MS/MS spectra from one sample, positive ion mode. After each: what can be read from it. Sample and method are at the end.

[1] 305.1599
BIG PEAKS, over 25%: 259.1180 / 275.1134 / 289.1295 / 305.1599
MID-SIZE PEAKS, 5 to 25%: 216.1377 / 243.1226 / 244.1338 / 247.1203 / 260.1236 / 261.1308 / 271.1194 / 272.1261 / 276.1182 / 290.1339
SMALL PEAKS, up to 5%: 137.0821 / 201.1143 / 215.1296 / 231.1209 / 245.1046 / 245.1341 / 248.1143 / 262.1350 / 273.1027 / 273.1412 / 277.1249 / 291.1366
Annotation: Likely formula C15H20N4O3 ([M+H]+, ion C15H21N4O3+). Observed at 159 s.
Peak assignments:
  137.0821 C6H9N4+
  201.1143 C11H13N4+
  215.1296 C12H15N4+
  216.1377 C14H18NO+
  243.1226 C13H15N4O+
  259.1180 C13H15N4O2+
  271.1194 C14H15N4O2+
  275.1134 C13H15N4O3+
  289.1295 C14H17N4O3+
  305.1599 C15H21N4O3+ (precursor)
Chance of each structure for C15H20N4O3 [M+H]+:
  COc1cc(Cc2c(C)nc(N)nc2N)cc(OC)c1OC: 20%
  COc1cc(Nc2cc(N(C)C)ncn2)cc(OC)c1OC: 6%
  CNc1ncc(Cc2cc(OC)c(OC)c(OC)c2)c(N)n1: 6%
  not listed: 68%

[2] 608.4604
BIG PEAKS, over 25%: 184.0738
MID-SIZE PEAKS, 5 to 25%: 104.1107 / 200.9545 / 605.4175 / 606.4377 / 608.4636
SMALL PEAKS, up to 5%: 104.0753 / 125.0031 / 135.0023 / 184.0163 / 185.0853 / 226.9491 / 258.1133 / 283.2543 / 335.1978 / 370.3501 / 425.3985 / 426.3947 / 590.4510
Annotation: C32H66NO7P, [M+H]+: LPC 24:0 or an isomer (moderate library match). Branching and the place of the chain on the backbone are not determined. (lysophosphatidylcholine). Observed at 502 s.
Peak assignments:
  425.3985 C27H53O3+
  590.4510 C32H65NO6P+
  608.4636 C32H67NO7P+ (precursor)

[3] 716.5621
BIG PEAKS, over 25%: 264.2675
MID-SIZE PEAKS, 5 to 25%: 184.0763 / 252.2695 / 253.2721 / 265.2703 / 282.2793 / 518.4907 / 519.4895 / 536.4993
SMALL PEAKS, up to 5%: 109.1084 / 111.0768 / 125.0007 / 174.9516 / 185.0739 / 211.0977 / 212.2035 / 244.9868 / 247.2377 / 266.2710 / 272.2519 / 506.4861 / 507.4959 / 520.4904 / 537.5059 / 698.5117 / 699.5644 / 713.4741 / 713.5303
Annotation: Likely formula C40H77NO9 ([M+H]+, ion C40H78NO9+). Class: Sphingolipids. Observed at 510 s.
Peak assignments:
  184.0763 C12H10NO+
  252.2695 C17H34N+
  264.2675 C18H34N+
  282.2793 C18H36NO+
  518.4907 C34H64NO2+
  519.4895 C38H63+
  520.4904 C37H62N+
  536.4993 C34H66NO3+

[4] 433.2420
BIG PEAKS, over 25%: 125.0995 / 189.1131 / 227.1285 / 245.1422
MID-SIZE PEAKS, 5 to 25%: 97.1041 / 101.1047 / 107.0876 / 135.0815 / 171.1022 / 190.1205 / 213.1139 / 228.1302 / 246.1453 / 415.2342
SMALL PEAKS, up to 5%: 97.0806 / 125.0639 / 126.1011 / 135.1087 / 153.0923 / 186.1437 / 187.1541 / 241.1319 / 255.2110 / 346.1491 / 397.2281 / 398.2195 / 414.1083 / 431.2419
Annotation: Ion formula probably C21H37O9+. Observed at 279 s.
Peak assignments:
  135.0815 C9H11O+
  153.0923 C9H13O2+
  171.1022 C9H15O3+
  189.1131 C9H17O4+
  213.1139 C11H17O4+
  227.1285 C12H19O4+
  255.2110 C19H27+
  415.2342 C21H35O8+

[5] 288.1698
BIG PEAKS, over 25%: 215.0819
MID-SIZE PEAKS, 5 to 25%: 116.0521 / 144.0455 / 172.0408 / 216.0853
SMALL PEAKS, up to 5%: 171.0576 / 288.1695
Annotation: Likely formula C16H21N3O2 ([M+H]+, ion C16H22N3O2+). Class: Quinolines and derivatives. Observed at 254 s.
Peak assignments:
  144.0455 C9H6NO+
  172.0408 C10H6NO2+
  215.0819 C12H11N2O2+
  288.1695 C16H22N3O2+ (precursor)
Chance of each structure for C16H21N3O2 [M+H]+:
  N-[2-(diethylamino)ethyl]-2-oxo-1H-quinoline-4-carboxamide, CCN(CC)CCNC(=O)c1cc(=O)[nH]c2ccccc12: 46%
  not listed: 54%

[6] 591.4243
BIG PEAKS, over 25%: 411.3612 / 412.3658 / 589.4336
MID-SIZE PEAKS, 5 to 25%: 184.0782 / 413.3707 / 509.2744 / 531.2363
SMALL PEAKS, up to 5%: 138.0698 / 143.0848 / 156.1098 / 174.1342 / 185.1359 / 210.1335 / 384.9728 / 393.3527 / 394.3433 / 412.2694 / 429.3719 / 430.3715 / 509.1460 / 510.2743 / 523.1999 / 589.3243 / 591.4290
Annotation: Likely formula C35H58O7 ([M+H]+, ion C35H59O7+). Observed at 428 s.
Peak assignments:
  411.3612 C29H47O+
  591.4290 C35H59O7+ (precursor)
Chance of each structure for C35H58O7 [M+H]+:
  CCC(CCC(C)C1CCC2C3C(=O)C=C4CC(OC5OC(CO)C(O)C(O)C5O)CCC4(C)C3CCC12C)C(C)C: 47%
  not listed: 53%

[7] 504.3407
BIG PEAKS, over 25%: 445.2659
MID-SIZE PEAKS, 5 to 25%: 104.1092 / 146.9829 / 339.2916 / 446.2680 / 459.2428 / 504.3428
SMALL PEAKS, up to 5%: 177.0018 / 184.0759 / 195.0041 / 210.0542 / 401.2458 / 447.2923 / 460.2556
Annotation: Ion formula probably C24H52NNaO6P+. Class: Glycerophospholipids. Observed at 361 s.
Peak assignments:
  339.2916 C21H39O3+
  445.2659 C21H43NaO6P+
  504.3428 C24H52NNaO6P+ (precursor)

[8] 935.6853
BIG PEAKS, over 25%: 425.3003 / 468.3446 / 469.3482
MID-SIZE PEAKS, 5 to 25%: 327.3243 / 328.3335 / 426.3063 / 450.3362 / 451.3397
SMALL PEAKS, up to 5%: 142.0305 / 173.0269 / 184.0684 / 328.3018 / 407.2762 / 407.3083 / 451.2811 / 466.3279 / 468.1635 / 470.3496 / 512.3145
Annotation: The ion is C46H101N2O12P2+. Class: Glycerophospholipids. Observed at 389 s.
Peak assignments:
  327.3243 C21H43O2+

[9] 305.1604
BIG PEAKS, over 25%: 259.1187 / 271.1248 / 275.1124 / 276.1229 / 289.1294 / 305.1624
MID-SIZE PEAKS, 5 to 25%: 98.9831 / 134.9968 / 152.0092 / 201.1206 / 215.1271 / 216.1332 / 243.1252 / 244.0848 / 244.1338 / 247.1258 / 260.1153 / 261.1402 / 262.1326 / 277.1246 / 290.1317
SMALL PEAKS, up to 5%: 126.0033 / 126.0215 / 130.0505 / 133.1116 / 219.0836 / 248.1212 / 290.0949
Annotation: Likely formula C15H20N4O3 ([M+H]+, ion C15H21N4O3+). Observed at 18 s.
Peak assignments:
  130.0505 C5H8NO3+
  215.1271 C12H15N4+
  216.1332 C9H18N3O3+
  259.1187 C13H15N4O2+
  275.1124 C13H15N4O3+
  289.1294 C14H17N4O3+
  305.1624 C15H21N4O3+ (precursor)
Chance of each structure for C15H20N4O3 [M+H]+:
  COc1cc(Cc2c(C)nc(N)nc2N)cc(OC)c1OC: 20%
  COc1cc(Nc2cc(N(C)C)ncn2)cc(OC)c1OC: 6%
  CNc1ncc(Cc2cc(OC)c(OC)c(OC)c2)c(N)n1: 6%
  not listed: 68%

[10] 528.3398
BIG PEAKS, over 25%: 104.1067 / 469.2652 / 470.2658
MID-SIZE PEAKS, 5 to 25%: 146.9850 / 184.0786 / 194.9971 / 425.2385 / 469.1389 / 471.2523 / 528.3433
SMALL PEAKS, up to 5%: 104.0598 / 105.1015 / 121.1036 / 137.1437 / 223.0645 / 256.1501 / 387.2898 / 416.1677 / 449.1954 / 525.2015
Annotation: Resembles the [M+Na]+ spectrum of LPC O-16:1 (m/z 502.3268); the precursor differs by +C2H2. That gives C26H52NO6P ([M+Na]+). The link is tentative. Observed at 352 s.
Peak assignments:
  104.1067 C5H14NO+
  146.9850 C4H4O4P+
  425.2385 C21H39NaO5P+
  469.2652 C23H43NaO6P+
  528.3433 C26H52NNaO6P+ (precursor)

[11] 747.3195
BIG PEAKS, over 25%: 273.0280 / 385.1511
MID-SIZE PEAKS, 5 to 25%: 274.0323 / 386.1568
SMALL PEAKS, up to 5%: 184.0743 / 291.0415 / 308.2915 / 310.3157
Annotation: The ion is C40H54NaO8P2+. Class: Organic phosphoric acids and derivatives. Observed at 419 s.
Chance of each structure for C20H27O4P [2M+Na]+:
  2-Ethylhexyl diphenyl phosphate, CCCCC(CC)COP(=O)(Oc1ccccc1)Oc1ccccc1: 30%
  octyl diphenyl phosphate, CCCCCCCCOP(=O)(Oc1ccccc1)Oc1ccccc1: 4%
  not listed: 66%

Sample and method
Source given for the study: animalia
Instrument: maXis
Preparation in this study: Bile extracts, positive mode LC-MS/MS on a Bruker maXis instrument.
Method: positive mode LC-MS/MS, maXis
Material: bile
Study: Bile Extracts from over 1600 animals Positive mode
